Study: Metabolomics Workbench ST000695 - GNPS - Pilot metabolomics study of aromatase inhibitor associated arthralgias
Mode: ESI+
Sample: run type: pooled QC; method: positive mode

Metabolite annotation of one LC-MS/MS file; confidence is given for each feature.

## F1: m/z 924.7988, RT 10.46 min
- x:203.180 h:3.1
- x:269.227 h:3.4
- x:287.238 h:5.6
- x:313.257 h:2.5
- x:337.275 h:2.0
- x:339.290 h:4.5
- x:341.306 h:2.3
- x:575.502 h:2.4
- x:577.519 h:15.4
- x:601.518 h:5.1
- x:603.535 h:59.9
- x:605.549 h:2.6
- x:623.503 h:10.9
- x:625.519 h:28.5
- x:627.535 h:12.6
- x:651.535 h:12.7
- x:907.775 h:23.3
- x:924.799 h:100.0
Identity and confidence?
triacylglycerol; TG 56:6; C59H102O6; [M+NH4]+.
Annotated peaks: 924.799: precursor | 907.775: C59H103O6+ loss of NH3 | 651.535: C43H71O4+ | 627.535: C41H71O4+ | 625.519: C41H69O4+ | 623.503: C41H67O4+ | 605.549: C39H73O4+ | 603.535: C39H71O4+ | 601.518: C39H69O4+ | 577.519: C37H69O4+ | 575.502: C37H67O4+ | 339.290: C21H39O3+ | 287.238: C20H31O+ | 269.227: C20H29+ | 203.180: C15H23+

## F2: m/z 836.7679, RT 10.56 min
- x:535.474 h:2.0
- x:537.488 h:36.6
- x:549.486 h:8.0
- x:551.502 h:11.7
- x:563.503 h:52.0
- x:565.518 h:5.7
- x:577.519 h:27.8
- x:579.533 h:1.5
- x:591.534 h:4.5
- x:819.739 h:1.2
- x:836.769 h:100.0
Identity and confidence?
[M+NH4]+ of TG 49:1, C52H98O6 (rule-based lipid annotation).
Annotated peaks: 836.769: precursor | 591.534: C38H71O4+ | 577.519: C37H69O4+ | 565.518: C36H69O4+ | 563.503: C36H67O4+ | 551.502: C35H67O4+ | 549.486: C35H65O4+ | 537.488: C34H65O4+

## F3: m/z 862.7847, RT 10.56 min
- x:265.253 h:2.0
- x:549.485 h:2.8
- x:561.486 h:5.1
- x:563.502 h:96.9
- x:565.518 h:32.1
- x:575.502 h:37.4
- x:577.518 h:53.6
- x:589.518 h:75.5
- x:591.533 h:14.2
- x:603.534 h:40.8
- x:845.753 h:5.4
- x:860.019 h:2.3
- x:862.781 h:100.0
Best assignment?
[M+NH4]+ of TG 51:2, C54H100O6 (rule-based lipid annotation).
Annotated peaks: 862.781: precursor | 603.534: C39H71O4+ | 591.533: C38H71O4+ | 589.518: C38H69O4+ | 577.518: C37H69O4+ | 575.502: C37H67O4+ | 565.518: C36H69O4+ | 563.502: C36H67O4+ | 561.486: C36H65O4+

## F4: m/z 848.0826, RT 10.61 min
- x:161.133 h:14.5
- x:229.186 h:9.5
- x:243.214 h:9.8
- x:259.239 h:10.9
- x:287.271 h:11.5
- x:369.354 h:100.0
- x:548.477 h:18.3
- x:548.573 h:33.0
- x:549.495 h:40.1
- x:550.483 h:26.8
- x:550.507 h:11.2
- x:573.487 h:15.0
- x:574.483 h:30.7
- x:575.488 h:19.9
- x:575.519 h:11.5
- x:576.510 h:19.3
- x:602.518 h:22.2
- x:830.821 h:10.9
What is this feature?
Unassigned.

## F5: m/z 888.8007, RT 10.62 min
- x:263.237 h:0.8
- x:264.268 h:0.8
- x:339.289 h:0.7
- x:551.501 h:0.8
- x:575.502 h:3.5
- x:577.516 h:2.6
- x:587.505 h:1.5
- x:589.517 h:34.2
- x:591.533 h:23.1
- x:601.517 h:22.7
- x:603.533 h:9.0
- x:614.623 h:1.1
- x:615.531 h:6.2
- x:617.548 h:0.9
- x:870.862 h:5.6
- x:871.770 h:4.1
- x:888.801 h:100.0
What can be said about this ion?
Level 3: TG 53:3 | C56H102O6 | [M+NH4]+.
Annotated peaks: 888.801: precursor | 603.533: C39H71O4+ | 601.517: C39H69O4+ | 591.533: C38H71O4+ | 589.517: C38H69O4+ | 587.505: C38H67O4+ | 575.502: C37H67O4+
